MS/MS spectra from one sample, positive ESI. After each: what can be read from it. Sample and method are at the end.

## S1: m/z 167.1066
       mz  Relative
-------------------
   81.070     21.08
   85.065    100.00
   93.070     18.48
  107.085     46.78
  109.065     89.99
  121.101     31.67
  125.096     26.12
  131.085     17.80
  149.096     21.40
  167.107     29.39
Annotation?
Ion formula C10H15O2+; adduct and structure open. Observed at 4.3 min.
Peak formulas, by exact mass: 81.070 C6H9+; 85.065 C5H9O+; 93.070 C7H9+; 107.085 C8H11+; 109.065 C7H9O+; 125.096 C8H13O+; 131.085 C10H11+; 149.096 C10H13O+; 167.107 C10H15O2+ (precursor)

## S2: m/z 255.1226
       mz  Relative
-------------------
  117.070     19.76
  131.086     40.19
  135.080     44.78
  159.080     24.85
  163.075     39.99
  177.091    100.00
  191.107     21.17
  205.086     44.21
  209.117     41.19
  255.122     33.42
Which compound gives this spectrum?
Ion C13H19O5+, likely [M+H]+ of C13H18O5; structure open. Observed at 4.3 min.
Peak formulas, by exact mass: 117.070 C9H9+; 131.086 C10H11+; 135.080 C9H11O+; 159.080 C11H11O+; 163.075 C10H11O2+; 177.091 C11H13O2+; 191.107 C12H15O2+; 205.086 C12H13O3+; 209.117 C12H17O3+; 255.122 C13H19O5+ (precursor)

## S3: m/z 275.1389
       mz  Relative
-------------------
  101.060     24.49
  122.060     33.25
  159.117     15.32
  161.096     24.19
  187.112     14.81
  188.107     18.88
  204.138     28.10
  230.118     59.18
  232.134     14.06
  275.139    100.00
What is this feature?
Ion formula C15H19N2O3+; adduct and structure open. Observed at 4.3 min.
Peak formulas, by exact mass: 101.060 C5H9O2+; 122.060 C7H8NO+; 159.117 C12H15+; 161.096 C11H13O+; 187.112 C13H15O+; 188.107 C12H14NO+; 204.138 C13H18NO+; 230.118 C14H16NO2+; 232.134 C14H18NO2+; 275.139 C15H19N2O3+ (precursor)

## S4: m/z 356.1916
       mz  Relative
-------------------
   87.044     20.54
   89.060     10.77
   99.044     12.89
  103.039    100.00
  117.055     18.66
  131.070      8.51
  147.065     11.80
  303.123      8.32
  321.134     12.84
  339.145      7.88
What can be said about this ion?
Ion C14H30NO9+, likely [M+NH4]+ of C14H26O9; structure open. Observed at 4.4 min.
Peak formulas, by exact mass: 87.044 C4H7O2+; 89.060 C4H9O2+; 99.044 C5H7O2+; 103.039 C4H7O3+; 117.055 C5H9O3+; 131.070 C6H11O3+; 147.065 C6H11O4+
Candidates for C14H26O9 [M+NH4]+, with the chance of each: 11% O=C(O)CCOCCOCCOCCOCCOCCC(=O)O; 89% none of these

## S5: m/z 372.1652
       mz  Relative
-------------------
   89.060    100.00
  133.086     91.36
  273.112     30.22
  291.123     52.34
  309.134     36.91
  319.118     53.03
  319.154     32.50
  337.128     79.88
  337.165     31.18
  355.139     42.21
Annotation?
Ion C17H26NO8+, likely [M+NH4]+ of C17H22O8; structure open. Observed at 4.4 min.
Peak formulas, by exact mass: 89.060 C4H9O2+; 133.086 C6H13O3+; 273.112 C16H17O4+; 291.123 C16H19O5+; 309.134 C16H21O6+; 319.118 C17H19O6+; 337.128 C17H21O7+; 355.139 C17H23O8+

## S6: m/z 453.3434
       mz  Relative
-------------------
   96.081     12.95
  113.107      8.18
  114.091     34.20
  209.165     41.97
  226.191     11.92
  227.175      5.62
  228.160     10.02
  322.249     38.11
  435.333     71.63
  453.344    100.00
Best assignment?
Ion formula C24H45N4O4+; adduct and structure open. Class: Lactams. Observed at 4.4 min.
Peak formulas, by exact mass: 96.081 C6H10N+; 113.107 C6H13N2+; 114.091 C6H12NO+; 209.165 C12H21N2O+; 226.191 C12H24N3O+; 227.175 C12H23N2O2+; 228.160 C12H22NO3+; 322.249 C18H32N3O2+; 435.333 C24H43N4O3+; 453.344 C24H45N4O4+ (precursor)

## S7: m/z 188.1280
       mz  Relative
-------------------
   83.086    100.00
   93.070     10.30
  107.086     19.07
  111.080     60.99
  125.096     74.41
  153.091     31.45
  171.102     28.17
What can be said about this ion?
Ion formula C9H18NO3+; adduct and structure open. Observed at 4.4 min.
Peak formulas, by exact mass: 83.086 C6H11+; 93.070 C7H9+; 107.086 C8H11+; 111.080 C7H11O+; 125.096 C8H13O+; 153.091 C9H13O2+; 171.102 C9H15O3+

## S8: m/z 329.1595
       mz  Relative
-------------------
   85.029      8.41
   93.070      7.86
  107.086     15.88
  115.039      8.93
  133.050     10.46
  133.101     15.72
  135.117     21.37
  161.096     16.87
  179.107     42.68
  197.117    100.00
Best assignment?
Ion C16H25O7+, likely [M+H]+ of C16H24O7; structure open. Observed at 4.4 min.
Peak formulas, by exact mass: 85.029 C4H5O2+; 93.070 C7H9+; 107.086 C8H11+; 115.039 C5H7O3+; 133.050 C5H9O4+; 133.101 C10H13+; 135.117 C10H15+; 161.096 C11H13O+; 179.107 C11H15O2+; 197.117 C11H17O3+
Candidates for C16H24O7 [M+H]+, with the chance of each: 12% CC1(C)CC(OC2OCC(O)C(O)C2O)CC2(C)OC(=O)C=C12 (in silico); 88% none of these

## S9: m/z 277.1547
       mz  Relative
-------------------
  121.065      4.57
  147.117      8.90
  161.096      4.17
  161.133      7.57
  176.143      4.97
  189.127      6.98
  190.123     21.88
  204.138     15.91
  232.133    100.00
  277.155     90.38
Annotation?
Ion C15H21N2O3+, likely [M+H]+ of C15H20N2O3; structure open. Observed at 4.4 min.
Peak formulas, by exact mass: 121.065 C8H9O+; 147.117 C11H15+; 161.096 C11H13O+; 161.133 C12H17+; 176.143 C12H18N+; 189.127 C13H17O+; 190.123 C12H16NO+; 204.138 C13H18NO+; 232.133 C14H18NO2+; 277.155 C15H21N2O3+ (precursor)

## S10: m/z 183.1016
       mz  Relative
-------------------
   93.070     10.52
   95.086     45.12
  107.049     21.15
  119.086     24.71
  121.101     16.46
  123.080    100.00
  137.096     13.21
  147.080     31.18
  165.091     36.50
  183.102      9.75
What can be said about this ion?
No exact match. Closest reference: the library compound, COc1ccc(OC)c(CCN)c1 ([M+H]+ 182.1176), shifted by +0.9840 (+O -HN). Ion C10H15O3+, neutral C10H14O3. Treat the relationship as a lead only. Observed at 4.4 min.
Peak formulas, by exact mass: 93.070 C7H9+; 95.086 C7H11+; 119.086 C9H11+; 123.080 C8H11O+; 137.096 C9H13O+; 147.080 C10H11O+; 165.091 C10H13O2+; 183.102 C10H15O3+ (precursor)

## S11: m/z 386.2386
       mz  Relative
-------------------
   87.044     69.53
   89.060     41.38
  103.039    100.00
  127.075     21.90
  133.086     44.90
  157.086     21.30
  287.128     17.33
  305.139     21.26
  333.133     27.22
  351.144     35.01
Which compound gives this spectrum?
Ion C16H36NO9+, likely [M+NH4]+ of C16H32O9; structure open. Observed at 4.5 min.
Peak formulas, by exact mass: 87.044 C4H7O2+; 89.060 C4H9O2+; 103.039 C4H7O3+; 127.075 C7H11O2+; 133.086 C6H13O3+; 157.086 C8H13O3+

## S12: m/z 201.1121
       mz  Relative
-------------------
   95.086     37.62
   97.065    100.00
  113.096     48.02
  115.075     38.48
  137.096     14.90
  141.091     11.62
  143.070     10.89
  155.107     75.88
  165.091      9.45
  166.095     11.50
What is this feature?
Ion formula C10H17O4+; adduct and structure open. May be an in-source fragment. Observed at 4.5 min.
Peak formulas, by exact mass: 95.086 C7H11+; 97.065 C6H9O+; 113.096 C7H13O+; 115.075 C6H11O2+; 137.096 C9H13O+; 141.091 C8H13O2+; 143.070 C7H11O3+; 155.107 C9H15O2+; 165.091 C10H13O2+

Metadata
Source given for the study: environmental samples
Instrument: Q Exactive
Preparation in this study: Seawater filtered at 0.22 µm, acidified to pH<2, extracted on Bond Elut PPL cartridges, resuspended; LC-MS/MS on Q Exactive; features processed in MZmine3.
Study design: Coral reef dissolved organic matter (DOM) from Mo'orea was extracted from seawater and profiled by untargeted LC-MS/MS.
Setting: coral reef, Mo'orea
Method: Q Exactive LC-MS/MS, PPL extract
Material: seawater DOM (PPL extract)
Data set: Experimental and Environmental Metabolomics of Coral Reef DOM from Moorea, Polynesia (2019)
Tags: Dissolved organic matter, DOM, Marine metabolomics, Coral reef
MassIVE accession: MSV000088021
